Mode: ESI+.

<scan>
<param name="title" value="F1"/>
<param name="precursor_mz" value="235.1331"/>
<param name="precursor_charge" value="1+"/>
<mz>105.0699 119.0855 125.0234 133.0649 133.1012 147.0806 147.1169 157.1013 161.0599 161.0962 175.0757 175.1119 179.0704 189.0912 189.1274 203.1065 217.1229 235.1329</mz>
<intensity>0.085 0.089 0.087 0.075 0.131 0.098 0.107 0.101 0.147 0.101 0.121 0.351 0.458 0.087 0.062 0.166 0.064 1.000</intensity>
<ion>"C8H9+" "C9H11+" "C6H5O3+" "C9H9O+" "C10H13+" "C10H11O+" "C11H15+" "C12H13+" "C10H9O2+" "C11H13O+" "C11H11O2+" "C12H15O+" "C10H11O3+" "C12H13O2+" "C13H17O+" "C13H15O2+" "C14H17O2+" "C14H19O3+ precursor"</ion>
</scan>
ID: Ion formula C14H19O3+; adduct and structure open. Elutes at 502 s.

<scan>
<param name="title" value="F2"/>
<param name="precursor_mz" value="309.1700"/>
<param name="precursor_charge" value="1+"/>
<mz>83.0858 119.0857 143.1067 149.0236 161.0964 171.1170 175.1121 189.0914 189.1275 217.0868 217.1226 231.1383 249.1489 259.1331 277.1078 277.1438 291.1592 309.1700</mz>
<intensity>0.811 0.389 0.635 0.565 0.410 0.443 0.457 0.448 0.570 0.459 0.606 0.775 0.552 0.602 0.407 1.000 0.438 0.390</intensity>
<ion>"C6H11+" "C9H11+" "C8H15O2+" "C8H5O3+" "C11H13O+" "C13H15+" "C12H15O+" "C12H13O2+" "C13H17O+" "" "C14H17O2+" "C15H19O2+" "C15H21O3+" "C16H19O3+" "" "C16H21O4+" "C17H23O4+" "C17H25O5+ precursor"</ion>
</scan>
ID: Ion formula C17H25O5+; adduct and structure open. Elutes at 502 s.

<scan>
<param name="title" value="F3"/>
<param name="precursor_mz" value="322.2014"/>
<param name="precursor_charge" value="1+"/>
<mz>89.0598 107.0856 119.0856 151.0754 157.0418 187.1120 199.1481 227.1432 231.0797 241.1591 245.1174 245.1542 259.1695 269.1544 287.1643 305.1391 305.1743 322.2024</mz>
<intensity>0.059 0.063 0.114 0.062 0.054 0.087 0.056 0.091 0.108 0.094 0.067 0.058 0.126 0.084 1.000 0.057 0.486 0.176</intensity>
<ion>"" "C8H11+" "C9H11+" "C9H11O2+" "" "C13H15O+" "C15H19+" "C16H19O+" "" "C17H21O+" "C15H17O3+" "C16H21O2+" "C17H23O2+" "C18H21O2+" "C18H23O3+" "" "C18H25O4+" "C18H28NO4+ precursor"</ion>
</scan>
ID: Ion C18H28NO4+, likely [M+NH4]+ of C18H24O4; structure open. Elutes at 503 s.
Chance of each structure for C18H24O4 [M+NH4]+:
- 0.14 CC1=CC(=O)C(C)(CCC(=O)O)C2C3CC4CC12CC4(C)O3
- 0.13 CC(C=CC1(O)C(C)=C(C2CC2)C(=O)CC1(C)C)=CC(=O)O
- 0.06 C=CCC1=C(C)C(O)(C=CC(C)=CC(=O)O)C(C)(C)CC1=O
- 0.06 CC12CCC34CC3(CC(=O)O)C(=O)CCC4C1(C)CCC2=O
- 0.61 not listed

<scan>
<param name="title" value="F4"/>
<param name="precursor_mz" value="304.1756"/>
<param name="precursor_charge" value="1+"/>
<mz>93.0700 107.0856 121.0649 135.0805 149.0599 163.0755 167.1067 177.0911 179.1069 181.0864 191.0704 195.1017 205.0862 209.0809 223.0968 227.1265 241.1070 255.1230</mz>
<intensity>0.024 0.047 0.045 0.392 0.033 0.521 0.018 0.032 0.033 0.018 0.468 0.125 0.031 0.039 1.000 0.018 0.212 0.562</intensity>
<ion>"" "C8H11+" "C8H9O+" "C9H11O+" "" "C10H11O2+" "" "" "" "" "C11H11O3+" "C11H15O3+" "" "" "C12H15O4+" "" "C12H17O5+" "C13H19O5+"</ion>
</scan>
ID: Ion C14H26NO6+, likely [M+NH4]+ of C14H22O6; structure open. Elutes at 504 s.

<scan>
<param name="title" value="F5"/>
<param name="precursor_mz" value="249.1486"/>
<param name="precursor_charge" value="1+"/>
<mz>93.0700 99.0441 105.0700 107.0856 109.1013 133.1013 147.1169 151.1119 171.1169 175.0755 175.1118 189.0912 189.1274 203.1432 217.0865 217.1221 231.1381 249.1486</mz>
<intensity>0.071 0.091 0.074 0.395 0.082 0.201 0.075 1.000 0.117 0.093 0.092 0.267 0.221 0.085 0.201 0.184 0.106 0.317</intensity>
<ion>"C7H9+" "C5H7O2+" "C8H9+" "C8H11+" "C8H13+" "C10H13+" "C11H15+" "C10H15O+" "C13H15+" "C11H11O2+" "C12H15O+" "C12H13O2+" "C13H17O+" "C14H19O+" "" "C14H17O2+" "C15H19O2+" "C15H21O3+ precursor"</ion>
</scan>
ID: Ion formula C15H21O3+; adduct and structure open. Elutes at 505 s.

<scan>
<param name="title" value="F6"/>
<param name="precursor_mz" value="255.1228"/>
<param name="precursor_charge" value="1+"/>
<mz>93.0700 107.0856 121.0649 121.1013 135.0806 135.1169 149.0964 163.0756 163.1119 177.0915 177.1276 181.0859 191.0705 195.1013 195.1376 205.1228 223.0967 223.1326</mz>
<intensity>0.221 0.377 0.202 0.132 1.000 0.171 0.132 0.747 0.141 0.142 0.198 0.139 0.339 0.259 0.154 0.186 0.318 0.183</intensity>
<ion>"C7H9+" "C8H11+" "C8H9O+" "C9H13+" "C9H11O+" "C10H15+" "C10H13O+" "C10H11O2+" "C11H15O+" "C11H13O2+" "C12H17O+" "C10H13O3+" "C11H11O3+" "C11H15O3+" "" "" "C12H15O4+" ""</ion>
</scan>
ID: Ion C13H19O5+, likely [M+H]+ of C13H18O5; structure open. Elutes at 506 s.

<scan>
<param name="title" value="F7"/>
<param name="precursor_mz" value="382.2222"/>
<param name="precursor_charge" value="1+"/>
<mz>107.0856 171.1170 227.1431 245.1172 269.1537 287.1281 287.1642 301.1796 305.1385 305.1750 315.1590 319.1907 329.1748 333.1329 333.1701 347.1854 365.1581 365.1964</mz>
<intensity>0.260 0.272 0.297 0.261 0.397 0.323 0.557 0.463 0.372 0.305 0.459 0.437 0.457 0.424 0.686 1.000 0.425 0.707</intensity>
<ion>"C8H11+" "C13H15+" "" "" "C18H21O2+" "C17H19O4+" "C18H23O3+" "C19H25O3+" "C17H21O5+" "C18H25O4+" "C19H23O4+" "C19H27O4+" "C20H25O4+" "" "C19H25O5+" "C20H27O5+" "" "C20H29O6+"</ion>
</scan>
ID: Ion C20H32NO6+, likely [M+NH4]+ of C20H28O6; structure open. Elutes at 507 s.

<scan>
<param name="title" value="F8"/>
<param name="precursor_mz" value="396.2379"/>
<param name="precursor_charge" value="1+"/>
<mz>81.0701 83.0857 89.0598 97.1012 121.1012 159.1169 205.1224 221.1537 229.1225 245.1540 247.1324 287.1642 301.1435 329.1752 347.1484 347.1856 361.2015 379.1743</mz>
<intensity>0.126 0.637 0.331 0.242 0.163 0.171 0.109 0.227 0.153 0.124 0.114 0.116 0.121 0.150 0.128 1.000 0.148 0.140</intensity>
<ion>"C6H9+" "C6H11+" "" "C7H13+" "C9H13+" "C12H15+" "C13H17O2+" "C14H21O2+" "" "C16H21O2+" "C15H19O3+" "C18H23O3+" "C18H21O4+" "C20H25O4+" "" "C20H27O5+" "C21H29O5+" ""</ion>
</scan>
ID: Ion C21H34NO6+, likely [M+NH4]+ of C21H30O6; structure open. Elutes at 508 s.

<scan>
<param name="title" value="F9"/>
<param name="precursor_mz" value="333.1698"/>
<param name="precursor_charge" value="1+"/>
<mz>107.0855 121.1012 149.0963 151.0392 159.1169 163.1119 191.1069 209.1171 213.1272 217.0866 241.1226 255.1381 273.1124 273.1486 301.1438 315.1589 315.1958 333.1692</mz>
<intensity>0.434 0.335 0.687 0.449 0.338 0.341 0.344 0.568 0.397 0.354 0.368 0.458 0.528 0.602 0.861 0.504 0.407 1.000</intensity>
<ion>"C8H11+" "C9H13+" "C10H13O+" "C8H7O3+" "C12H15+" "C11H15O+" "C12H15O2+" "C12H17O3+" "C15H17O+" "C13H13O3+" "C16H17O2+" "C17H19O2+" "C16H17O4+" "C17H21O3+" "C18H21O4+" "C19H23O4+" "" "C19H25O5+ precursor"</ion>
</scan>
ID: Ion formula C19H25O5+; adduct and structure open. Elutes at 516 s.

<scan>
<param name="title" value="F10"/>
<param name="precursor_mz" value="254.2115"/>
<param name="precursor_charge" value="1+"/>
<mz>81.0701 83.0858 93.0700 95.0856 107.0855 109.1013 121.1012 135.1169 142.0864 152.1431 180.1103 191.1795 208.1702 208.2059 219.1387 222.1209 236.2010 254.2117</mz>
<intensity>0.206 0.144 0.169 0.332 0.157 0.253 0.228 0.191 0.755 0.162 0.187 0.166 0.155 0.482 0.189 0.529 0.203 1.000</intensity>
<ion>"C6H9+" "C6H11+" "C7H9+" "C7H11+" "C8H11+" "C8H13+" "C9H13+" "C10H15+" "" "C10H18N+" "" "C14H23+" "C13H22NO+" "C14H26N+" "" "" "C15H26NO+" "C15H28NO2+ precursor"</ion>
</scan>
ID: Ion formula C15H28NO2+; adduct and structure open. Elutes at 518 s.

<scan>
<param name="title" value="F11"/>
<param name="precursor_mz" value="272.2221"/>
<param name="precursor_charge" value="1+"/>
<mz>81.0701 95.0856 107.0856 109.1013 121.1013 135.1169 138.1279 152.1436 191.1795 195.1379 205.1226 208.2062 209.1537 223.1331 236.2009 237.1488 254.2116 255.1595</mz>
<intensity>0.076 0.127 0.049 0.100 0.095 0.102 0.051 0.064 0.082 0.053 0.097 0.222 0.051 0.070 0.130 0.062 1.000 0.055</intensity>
<ion>"C6H9+" "C7H11+" "C8H11+" "C8H13+" "C9H13+" "C10H15+" "C9H16N+" "C10H18N+" "C14H23+" "C12H19O2+" "" "C14H26N+" "C13H21O2+" "" "C15H26NO+" "" "C15H28NO2+" ""</ion>
</scan>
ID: Ion C15H30NO3+, likely [M+H]+ of C15H29NO3; structure open. Elutes at 519 s.
Chance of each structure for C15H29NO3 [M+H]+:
- 0.16 15-amino-15-oxopentadecanoic acid, NC(=O)CCCCCCCCCCCCCC(=O)O (in silico)
- 0.84 not listed

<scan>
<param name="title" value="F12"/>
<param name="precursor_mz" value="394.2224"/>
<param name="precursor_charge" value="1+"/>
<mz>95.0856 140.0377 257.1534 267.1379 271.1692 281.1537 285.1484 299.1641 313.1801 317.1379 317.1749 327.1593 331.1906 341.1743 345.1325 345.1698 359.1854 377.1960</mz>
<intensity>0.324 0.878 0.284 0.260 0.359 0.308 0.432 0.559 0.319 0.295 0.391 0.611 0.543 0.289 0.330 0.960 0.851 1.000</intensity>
<ion>"C7H11+" "" "C17H21O2+" "C18H19O2+" "C18H23O2+" "C19H21O2+" "C18H21O3+" "C19H23O3+" "C20H25O3+" "C18H21O5+" "C19H25O4+" "C20H23O4+" "C20H27O4+" "C21H25O4+" "" "C20H25O5+" "C21H27O5+" "C21H29O6+"</ion>
</scan>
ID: Ion C21H32NO6+, likely [M+NH4]+ of C21H28O6; structure open. Elutes at 520 s.

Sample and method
Source given for the study: Ocean Environmental Samples
Acquired on: Q Exactive
Method: Q Exactive
Data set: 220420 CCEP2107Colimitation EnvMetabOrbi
